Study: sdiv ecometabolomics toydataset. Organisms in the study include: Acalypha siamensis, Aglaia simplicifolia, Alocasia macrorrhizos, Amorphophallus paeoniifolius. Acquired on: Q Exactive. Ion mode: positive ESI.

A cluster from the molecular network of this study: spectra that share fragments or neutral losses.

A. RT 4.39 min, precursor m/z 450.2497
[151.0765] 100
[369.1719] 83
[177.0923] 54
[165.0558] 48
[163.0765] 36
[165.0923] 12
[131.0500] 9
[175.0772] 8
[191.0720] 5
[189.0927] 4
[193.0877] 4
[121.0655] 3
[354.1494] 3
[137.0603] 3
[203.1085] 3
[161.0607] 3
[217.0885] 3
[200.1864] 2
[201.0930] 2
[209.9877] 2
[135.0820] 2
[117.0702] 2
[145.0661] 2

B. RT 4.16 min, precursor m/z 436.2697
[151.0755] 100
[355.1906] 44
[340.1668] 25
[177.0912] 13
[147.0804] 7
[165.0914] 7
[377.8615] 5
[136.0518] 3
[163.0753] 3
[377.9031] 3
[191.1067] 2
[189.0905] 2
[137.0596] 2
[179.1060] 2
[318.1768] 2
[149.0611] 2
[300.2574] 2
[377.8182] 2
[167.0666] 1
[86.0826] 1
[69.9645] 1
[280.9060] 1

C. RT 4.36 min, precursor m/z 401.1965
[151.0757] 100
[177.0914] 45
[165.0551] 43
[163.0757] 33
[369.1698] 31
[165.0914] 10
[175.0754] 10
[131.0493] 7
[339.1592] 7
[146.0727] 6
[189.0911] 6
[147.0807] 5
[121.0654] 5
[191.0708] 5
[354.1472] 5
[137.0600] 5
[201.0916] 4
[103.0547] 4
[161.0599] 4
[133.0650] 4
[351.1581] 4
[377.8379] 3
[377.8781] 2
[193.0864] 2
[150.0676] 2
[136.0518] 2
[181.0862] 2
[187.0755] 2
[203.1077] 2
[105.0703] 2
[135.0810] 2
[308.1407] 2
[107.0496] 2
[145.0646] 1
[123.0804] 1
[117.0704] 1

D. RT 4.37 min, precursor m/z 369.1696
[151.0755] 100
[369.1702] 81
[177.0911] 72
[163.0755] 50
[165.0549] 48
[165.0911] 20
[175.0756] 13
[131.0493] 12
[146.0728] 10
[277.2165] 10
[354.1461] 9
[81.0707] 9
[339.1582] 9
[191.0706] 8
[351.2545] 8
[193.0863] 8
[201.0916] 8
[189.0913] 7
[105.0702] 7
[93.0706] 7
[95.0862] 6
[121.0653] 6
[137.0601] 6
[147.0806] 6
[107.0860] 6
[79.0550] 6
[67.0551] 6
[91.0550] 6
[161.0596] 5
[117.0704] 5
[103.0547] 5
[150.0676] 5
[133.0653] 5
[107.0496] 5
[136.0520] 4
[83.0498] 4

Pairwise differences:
A - C: 49.0532 (+CH7NO)
A - B: 13.9800 (+O -H2)
A - D: 81.0800 (+C2H11NO2)

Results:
A: 6-[3-[(3,4-dimethoxyphenyl)methyl]-4-methoxy-2-(methoxymethyl)butyl]-4-methoxy-1,3-benzodioxole, C24H32O7, [M+NH4]+, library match (level 2). SMILES COCC(Cc1ccc(OC)c(OC)c1)C(COC)Cc1cc(OC)c2c(c1)OCO2
C: Fragment formulas: 177.0914 C11H13O2+, 165.0551 C9H9O3+, 151.0757 C9H11O2+. Ion formula C23H29O6+; adduct and structure open. Likely class: Dibenzylbutane lignans.
B: Neutral formula C24H34O6 ([M+NH4]+); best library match 4-[(2R,3R)-3-[(3,4-dimethoxyphenyl)methyl]-4-methoxy-2-(methoxymethyl)butyl]-1,2-dimethoxybenzene, SMILES COCC(Cc1ccc(OC)c(OC)c1)C(COC)Cc1ccc(OC)c(OC)c1.
D: Ion formula C22H25O5+; adduct and structure open. May be an in-source fragment of C.
